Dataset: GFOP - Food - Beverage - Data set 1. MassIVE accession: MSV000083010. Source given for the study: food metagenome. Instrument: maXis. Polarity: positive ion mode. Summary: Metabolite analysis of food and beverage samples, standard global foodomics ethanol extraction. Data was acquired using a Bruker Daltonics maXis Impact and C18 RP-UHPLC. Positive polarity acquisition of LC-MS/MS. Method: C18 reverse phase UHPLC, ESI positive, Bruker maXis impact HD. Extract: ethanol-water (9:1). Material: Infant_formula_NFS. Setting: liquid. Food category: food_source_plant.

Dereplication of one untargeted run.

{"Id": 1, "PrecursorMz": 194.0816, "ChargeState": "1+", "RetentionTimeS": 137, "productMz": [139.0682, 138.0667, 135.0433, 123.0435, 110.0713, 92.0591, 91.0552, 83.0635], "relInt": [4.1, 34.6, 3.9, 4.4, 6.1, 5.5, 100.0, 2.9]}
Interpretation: Ion formula C10H12NO3+; adduct and structure open. (p = 0.99).
Assigned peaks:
  91.0552 = C7H7+ loss of C3H5NO3

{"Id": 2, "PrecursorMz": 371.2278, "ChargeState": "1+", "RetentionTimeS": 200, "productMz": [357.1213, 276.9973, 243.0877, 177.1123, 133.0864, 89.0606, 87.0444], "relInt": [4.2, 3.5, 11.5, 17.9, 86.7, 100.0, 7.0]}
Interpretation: Best structure, with high confidence: Octaethylene glycol, OCCOCCOCCOCCOCCOCCOCCOCCO (C16H34O9, [M+H]+). Likely class: Organooxygen compounds. (p = 0.92).
Assigned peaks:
  177.1123 = C8H17O4+ loss of C8H18O5
  133.0864 = C6H13O3+
  89.0606 = C4H9O2+
  87.0444 = C4H7O2+
Candidates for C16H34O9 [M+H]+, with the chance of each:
  Octaethylene glycol, OCCOCCOCCOCCOCCOCCOCCOCCO: 0.92
  other: 0.08

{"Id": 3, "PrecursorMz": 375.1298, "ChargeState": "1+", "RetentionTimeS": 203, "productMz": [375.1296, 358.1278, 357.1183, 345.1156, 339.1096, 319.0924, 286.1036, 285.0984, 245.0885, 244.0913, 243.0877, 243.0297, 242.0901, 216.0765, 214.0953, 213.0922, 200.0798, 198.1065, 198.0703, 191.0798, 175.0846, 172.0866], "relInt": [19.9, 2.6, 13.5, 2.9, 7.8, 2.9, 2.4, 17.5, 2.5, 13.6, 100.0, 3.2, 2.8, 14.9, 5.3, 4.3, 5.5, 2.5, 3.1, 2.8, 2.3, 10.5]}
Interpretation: C17H19N4O6+; most likely C17H18N4O6 as [M+H]+. No structure assigned. Likely class: Pteridines and derivatives. (p = 0.97).
Assigned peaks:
  375.1296 = C17H19N4O6+ (precursor)
  339.1096 = C17H15N4O4+ loss of 2 H2O
  285.0984 = C14H13N4O3+ loss of C3H6O3
  216.0765 = C11H10N3O2+ loss of C6H9NO4
  213.0922 = C14H13O2+ loss of C3H6N4O4
  172.0866 = C10H10N3+
Candidates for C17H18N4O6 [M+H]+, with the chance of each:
  Cc1cc2nc3c(=O)[nH]c(=O)nc-3n(CC(O)C(O)C(=O)CO)c2cc1C: 0.27
  Cc1cc2nc3c(=O)[nH]c(=O)nc-3n(CC3OC(O)C(O)C3O)c2cc1C: 0.06
  other: 0.67

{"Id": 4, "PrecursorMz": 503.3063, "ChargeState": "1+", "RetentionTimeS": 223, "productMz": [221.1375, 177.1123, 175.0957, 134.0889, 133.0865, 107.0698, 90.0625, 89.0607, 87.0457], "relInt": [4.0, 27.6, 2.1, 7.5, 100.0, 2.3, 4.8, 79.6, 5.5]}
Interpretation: Putatively undecaethylene glycol (C22H46O12, [M+H]+): OCCOCCOCCOCCOCCOCCOCCOCCOCCOCCOCCO.
Assigned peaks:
  177.1123 = C8H17O4+
  133.0865 = C6H13O3+
  107.0698 = C4H11O3+
  89.0607 = C4H9O2+

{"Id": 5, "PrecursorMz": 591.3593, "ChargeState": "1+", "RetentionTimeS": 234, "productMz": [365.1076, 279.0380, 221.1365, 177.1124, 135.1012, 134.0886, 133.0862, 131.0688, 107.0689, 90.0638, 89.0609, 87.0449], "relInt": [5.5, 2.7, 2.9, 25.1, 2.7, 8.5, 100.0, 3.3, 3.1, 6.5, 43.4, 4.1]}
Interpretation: Neutral formula C26H54O14 ([M+H]+); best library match HO-PEG13-OH, SMILES OCCOCCOCCOCCOCCOCCOCCOCCOCCOCCOCCOCCOCCO.
Assigned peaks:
  177.1124 = C8H17O4+
  135.1012 = C6H15O3+
  133.0862 = C6H13O3+
  89.0609 = C4H9O2+
  87.0449 = C4H7O2+

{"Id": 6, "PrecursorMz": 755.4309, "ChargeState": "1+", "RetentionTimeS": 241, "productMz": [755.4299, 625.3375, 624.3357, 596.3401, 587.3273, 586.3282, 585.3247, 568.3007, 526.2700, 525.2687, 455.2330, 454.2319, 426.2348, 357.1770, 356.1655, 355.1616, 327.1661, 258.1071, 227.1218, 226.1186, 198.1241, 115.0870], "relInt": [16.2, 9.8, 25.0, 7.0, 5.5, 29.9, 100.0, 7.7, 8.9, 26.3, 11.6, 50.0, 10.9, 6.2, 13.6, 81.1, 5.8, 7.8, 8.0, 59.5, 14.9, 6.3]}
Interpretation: C34H59N8O11+; most likely C34H58N8O11 as [M+H]+. No structure assigned. (p = 0.91).
Assigned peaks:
  755.4299 = C34H59N8O11+ (precursor)
  624.3357 = C28H46N7O9+ loss of C6H13NO2
  568.3007 = C26H42N5O9+ loss of C8H17N3O2
  226.1186 = C10H16N3O3+
  198.1241 = C9H16N3O2+
  115.0870 = C5H11N2O+

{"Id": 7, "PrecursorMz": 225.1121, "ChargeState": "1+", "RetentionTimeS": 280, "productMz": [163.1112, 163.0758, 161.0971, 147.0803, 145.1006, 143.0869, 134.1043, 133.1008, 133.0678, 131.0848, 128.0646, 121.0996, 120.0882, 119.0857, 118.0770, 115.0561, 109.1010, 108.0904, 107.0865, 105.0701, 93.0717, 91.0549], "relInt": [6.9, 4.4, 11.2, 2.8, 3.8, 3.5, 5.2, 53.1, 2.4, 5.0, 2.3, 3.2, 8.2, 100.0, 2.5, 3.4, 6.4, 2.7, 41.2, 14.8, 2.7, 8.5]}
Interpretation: C12H17O4+; most likely C12H16O4 as [M+H]+. No structure assigned. (p = 0.98).
Assigned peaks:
  163.0758 = C10H11O2+ loss of C2H6O2
  161.0971 = C11H13O+ loss of CH2O2 + H2O
  133.1008 = C10H13+ loss of C2H4O4
  119.0857 = C9H11+ loss of C3H6O4
  109.1010 = C8H13+ loss of C4H4O4
  107.0865 = C8H11+ loss of C4H6O4
  105.0701 = C8H9+ loss of C4H8O4
  91.0549 = C7H7+ loss of C5H10O4
Candidates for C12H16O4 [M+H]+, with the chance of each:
  adamantane-1,3-dicarboxylic acid, O=C(O)C12CC3CC(C1)CC(C(=O)O)(C3)C2: 0.07
  CC1OC(=O)C23CC(C)(O)OC2C=CCC13: 0.06
  Vibralactone B, CC(C)=CCC12C(=O)OC1CC1(CO)OC12: 0.04
  other: 0.83

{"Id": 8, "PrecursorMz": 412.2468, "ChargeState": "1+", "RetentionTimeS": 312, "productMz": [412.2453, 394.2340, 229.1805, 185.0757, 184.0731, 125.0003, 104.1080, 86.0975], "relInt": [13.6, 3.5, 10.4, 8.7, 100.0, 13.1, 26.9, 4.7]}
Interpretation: Lipid: LPC 10:0 (C18H38NO7P, [M+H]+).
Assigned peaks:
  412.2453 = C18H39NO7P+ (precursor)
  229.1805 = C13H25O3+ loss of C5H14NO4P
  184.0731 = C5H15NO4P+
  125.0003 = C2H6O4P+
  104.1080 = C5H14NO+
  86.0975 = C5H12N+

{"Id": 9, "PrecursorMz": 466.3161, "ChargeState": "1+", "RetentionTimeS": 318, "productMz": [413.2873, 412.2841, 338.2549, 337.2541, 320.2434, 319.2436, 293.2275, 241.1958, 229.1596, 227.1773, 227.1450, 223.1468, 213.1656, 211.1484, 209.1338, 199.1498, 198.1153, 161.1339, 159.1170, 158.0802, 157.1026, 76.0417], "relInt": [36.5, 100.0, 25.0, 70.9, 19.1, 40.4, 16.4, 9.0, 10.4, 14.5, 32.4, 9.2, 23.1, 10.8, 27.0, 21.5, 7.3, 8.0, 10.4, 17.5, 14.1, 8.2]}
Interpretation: Level 3: C26H43NO6 | [M+H]+ | glycocholic acid or isomer | CC(CCC(=O)NCC(=O)O)C1CCC2C3C(O)CC4CC(O)CCC4(C)C3CC(O)C12C Ambiguous: glycohyocholic acid (CC(CCC(=O)NCC(=O)O)C1CCC2C3C(O)C(O)C4CC(O)CCC4(C)C3CCC12C) fits too.
Assigned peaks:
  337.2541 = C24H33O+ loss of C2H11NO5
  319.2436 = C24H31+ loss of C2H13NO6
  241.1958 = C18H25+
  227.1450 = C16H19O+
  213.1656 = C16H21+
  211.1484 = C16H19+
  209.1338 = C16H17+
  199.1498 = C15H19+
  161.1339 = C12H17+
  159.1170 = C12H15+
  157.1026 = C12H13+

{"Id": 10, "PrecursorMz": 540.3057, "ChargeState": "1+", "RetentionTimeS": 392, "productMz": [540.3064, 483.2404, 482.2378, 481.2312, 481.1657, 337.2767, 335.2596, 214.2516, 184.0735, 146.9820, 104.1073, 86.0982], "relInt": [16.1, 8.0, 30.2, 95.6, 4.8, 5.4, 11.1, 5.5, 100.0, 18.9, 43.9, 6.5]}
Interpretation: Ion formula C26H48NNaO7P+; adduct and structure open. Likely class: Glycerophospholipids. (p = 0.99).
Assigned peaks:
  540.3064 = C26H48NNaO7P+ (precursor)
  337.2767 = C21H37O3+
  335.2596 = C21H35O3+
  146.9820 = C2H5NaO4P+
  104.1073 = C5H14NO+

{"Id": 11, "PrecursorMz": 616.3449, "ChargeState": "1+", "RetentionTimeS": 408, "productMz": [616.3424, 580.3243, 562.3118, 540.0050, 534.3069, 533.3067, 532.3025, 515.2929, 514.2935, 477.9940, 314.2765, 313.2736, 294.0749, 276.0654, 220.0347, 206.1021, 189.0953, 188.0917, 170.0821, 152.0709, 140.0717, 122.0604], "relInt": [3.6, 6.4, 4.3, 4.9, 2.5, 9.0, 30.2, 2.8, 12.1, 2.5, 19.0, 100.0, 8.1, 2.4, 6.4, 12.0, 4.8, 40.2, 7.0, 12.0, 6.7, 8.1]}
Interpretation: C27H55NO12P+; most likely C27H54NO12P as [M+H]+. No structure assigned. Likely class: Glycerophospholipids. (p = 0.92).
Assigned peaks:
  616.3424 = C27H55NO12P+ (precursor)
  580.3243 = C27H51NO10P+ loss of 2 H2O
  514.2935 = C26H45NO7P+ loss of CH10O5
  313.2736 = C19H37O3+
  294.0749 = C10H17NO7P+
  206.1021 = C8H16NO5+
  188.0917 = C8H14NO4+
  170.0821 = C8H12NO3+
  152.0709 = C8H10NO2+
  140.0717 = C7H10NO2+
  122.0604 = C7H8NO+
Candidates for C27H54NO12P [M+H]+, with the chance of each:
  CCCCCCCCCCCCCCCC(=O)OCC(O)COP(=O)(O)OCCNCC1(O)OCC(O)C(O)C1O: 0.41
  CCCCCCCCCCCCCCCC(=O)OC(CO)COP(=O)(O)OCCNCC1(O)OCC(O)C(O)C1O: 0.13
  other: 0.46

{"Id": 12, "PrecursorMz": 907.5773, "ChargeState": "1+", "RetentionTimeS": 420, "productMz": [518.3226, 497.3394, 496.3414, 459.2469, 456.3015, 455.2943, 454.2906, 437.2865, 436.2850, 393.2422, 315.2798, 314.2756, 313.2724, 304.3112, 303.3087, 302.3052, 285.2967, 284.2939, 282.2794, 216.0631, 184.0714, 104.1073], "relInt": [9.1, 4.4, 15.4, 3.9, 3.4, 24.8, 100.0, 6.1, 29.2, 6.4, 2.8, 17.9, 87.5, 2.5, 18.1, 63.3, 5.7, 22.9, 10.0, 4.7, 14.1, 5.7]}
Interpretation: Ion formula C42H89N2O14P2+; adduct and structure open. (p = 1.00).
Assigned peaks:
  496.3414 = C24H51NO7P+
  302.3052 = C18H40NO2+
  282.2794 = C18H36NO+
  216.0631 = C5H15NO6P+
  104.1073 = C5H14NO+

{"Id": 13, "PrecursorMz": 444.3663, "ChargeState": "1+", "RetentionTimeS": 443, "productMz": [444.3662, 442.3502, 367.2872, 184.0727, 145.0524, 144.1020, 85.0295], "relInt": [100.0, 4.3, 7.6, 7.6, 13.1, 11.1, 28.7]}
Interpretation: acylcarnitine; CAR 18:0;O; C25H49NO5; [M+H]+.
Assigned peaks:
  444.3662 = C25H50NO5+ (precursor)
  367.2872 = C22H39O4+ loss of C3H11NO
  184.0727 = C9H12O4+•
  144.1020 = C7H14NO2+
  85.0295 = C4H5O2+

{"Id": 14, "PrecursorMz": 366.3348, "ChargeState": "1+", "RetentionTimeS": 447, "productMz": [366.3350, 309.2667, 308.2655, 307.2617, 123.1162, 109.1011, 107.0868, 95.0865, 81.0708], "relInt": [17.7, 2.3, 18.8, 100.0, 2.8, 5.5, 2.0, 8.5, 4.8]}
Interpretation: Ion formula C21H45NNaO2+; adduct and structure open. This ion alone may not settle the call. (p = 0.95).
Assigned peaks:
  366.3350 = C21H45NNaO2+ (precursor)
  307.2617 = C18H36NaO2+ loss of C3H9N
  109.1011 = C8H13+
  95.0865 = C7H11+
  81.0708 = C6H9+

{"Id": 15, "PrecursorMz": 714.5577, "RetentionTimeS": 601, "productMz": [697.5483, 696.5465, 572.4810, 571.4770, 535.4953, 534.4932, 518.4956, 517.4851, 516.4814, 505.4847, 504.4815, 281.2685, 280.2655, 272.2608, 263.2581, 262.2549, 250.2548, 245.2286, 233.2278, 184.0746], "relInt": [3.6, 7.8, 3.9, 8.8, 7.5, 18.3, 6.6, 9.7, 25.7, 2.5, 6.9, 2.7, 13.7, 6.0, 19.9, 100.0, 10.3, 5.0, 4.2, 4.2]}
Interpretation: Unassigned.

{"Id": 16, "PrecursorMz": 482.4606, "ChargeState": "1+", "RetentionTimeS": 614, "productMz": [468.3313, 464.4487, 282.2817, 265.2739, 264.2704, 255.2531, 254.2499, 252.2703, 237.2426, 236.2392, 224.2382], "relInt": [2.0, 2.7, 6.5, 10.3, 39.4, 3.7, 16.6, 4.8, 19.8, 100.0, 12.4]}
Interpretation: C30H60NO3+; most likely C30H59NO3 as [M+H]+. No structure assigned. Likely class: Sphingolipids. (p = 0.98).
Assigned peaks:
  264.2704 = C18H34N+
  254.2499 = C16H32NO+
  252.2703 = C17H34N+
  236.2392 = C16H30N+
  224.2382 = C15H30N+

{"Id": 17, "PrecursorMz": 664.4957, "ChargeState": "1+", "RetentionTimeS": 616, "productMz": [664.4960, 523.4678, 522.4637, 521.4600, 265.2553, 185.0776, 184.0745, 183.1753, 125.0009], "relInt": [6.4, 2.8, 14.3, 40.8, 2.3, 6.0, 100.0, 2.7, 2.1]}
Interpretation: PC 27:0, C35H70NO8P, [M+H]+; phosphatidylcholine by its class-specific fragments.
Assigned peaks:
  664.4960 = C35H71NO8P+ (precursor)
  521.4600 = C33H61O4+ loss of C2H10NO4P
  184.0745 = C5H15NO4P+

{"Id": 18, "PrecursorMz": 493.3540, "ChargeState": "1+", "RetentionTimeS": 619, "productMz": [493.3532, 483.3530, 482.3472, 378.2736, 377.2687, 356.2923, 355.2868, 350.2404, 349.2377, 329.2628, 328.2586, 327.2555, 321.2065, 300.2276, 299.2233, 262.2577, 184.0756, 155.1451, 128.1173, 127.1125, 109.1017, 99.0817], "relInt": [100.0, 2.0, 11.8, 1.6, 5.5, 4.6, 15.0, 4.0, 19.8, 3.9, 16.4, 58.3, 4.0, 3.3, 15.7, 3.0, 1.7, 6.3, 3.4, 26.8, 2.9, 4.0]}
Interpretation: C27H50NaO6+; most likely C27H50O6 as [M+Na]+. No structure assigned. Likely class: Glycerolipids. (p = 0.97).
Assigned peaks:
  493.3532 = C27H50NaO6+ (precursor)
  377.2687 = C21H38NaO4+ loss of C6H12O2
  355.2868 = C21H39O4+ loss of C6H11NaO2
  349.2377 = C19H34NaO4+ loss of C8H16O2
  327.2555 = C19H35O4+ loss of C8H15NaO2
  321.2065 = C17H30NaO4+ loss of C10H20O2
  299.2233 = C17H31O4+ loss of C10H19NaO2
  127.1125 = C8H15O+
  109.1017 = C8H13+
  99.0817 = C6H11O+

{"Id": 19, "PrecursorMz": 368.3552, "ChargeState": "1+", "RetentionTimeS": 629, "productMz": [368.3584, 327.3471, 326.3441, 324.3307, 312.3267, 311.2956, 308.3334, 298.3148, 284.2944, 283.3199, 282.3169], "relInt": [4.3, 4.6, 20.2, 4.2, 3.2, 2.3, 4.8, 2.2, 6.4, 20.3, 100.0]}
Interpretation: Ion formula C23H46NO2+; adduct and structure open. (p = 0.99).
Assigned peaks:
  326.3441 = C21H44NO+ loss of C2H2O
  308.3334 = C21H42N+ loss of C2H4O2
  284.2944 = C18H38NO+ loss of C5H8O
  282.3169 = C19H40N+ loss of C4H6O2

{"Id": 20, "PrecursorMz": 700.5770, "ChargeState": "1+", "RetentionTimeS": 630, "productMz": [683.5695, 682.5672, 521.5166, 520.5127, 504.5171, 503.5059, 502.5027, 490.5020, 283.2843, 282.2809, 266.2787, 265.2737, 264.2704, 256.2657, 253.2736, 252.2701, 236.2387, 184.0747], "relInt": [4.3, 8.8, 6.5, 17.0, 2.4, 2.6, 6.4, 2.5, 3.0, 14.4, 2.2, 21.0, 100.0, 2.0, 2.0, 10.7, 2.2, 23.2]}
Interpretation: Tentative: HexCer 18:1;O2/16:0 (C40H77NO8, [M+H]+).
Assigned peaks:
  682.5672 = C40H76NO7+ loss of H2O
  502.5027 = C34H64NO+ loss of C6H14O7
  490.5020 = C33H64NO+
  282.2809 = C18H36NO+
  264.2704 = C18H34N+
  256.2657 = C16H34NO+
  252.2701 = C17H34N+

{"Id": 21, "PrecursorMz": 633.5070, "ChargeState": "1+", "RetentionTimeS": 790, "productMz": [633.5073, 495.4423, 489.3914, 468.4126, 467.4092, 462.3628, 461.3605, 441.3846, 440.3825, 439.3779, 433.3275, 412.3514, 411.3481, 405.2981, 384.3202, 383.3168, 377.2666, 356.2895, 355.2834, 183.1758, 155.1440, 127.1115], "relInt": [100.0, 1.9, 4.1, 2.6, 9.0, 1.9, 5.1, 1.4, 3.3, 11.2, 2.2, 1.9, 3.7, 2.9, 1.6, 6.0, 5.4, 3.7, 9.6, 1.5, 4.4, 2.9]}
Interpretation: Best ion formula, uncertain: C37H70NaO6+.
Assigned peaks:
  633.5073 = C37H70NaO6+ (precursor)
  489.3914 = C29H54NaO4+ loss of C8H16O2
  461.3605 = C27H50NaO4+ loss of C10H20O2
  405.2981 = C23H42NaO4+
  383.3168 = C23H43O4+
  377.2666 = C21H38NaO4+
  355.2834 = C19H40NaO4+
  183.1758 = C12H23O+
  155.1440 = C10H19O+
  127.1115 = C8H15O+

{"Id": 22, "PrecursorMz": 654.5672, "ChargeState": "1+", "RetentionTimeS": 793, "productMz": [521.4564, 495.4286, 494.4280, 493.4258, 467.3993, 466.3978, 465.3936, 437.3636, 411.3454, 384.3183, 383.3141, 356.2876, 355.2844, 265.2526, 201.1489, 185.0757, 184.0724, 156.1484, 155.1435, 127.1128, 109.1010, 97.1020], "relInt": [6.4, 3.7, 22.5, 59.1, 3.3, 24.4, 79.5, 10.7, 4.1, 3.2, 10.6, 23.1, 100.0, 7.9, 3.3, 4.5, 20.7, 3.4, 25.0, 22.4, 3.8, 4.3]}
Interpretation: Lipid: TG 36:1 (C39H72O6, [M+NH4]+). Sum composition; the individual chains are not resolved.
Assigned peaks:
  521.4564 = C33H61O4+ loss of C6H15NO2
  493.4258 = C31H57O4+ loss of C8H19NO2
  465.3936 = C29H53O4+ loss of C10H23NO2
  437.3636 = C27H49O4+
  355.2844 = C21H39O4+
  265.2526 = C18H33O+
  155.1435 = C10H19O+
  127.1128 = C8H15O+
  97.1020 = C7H13+
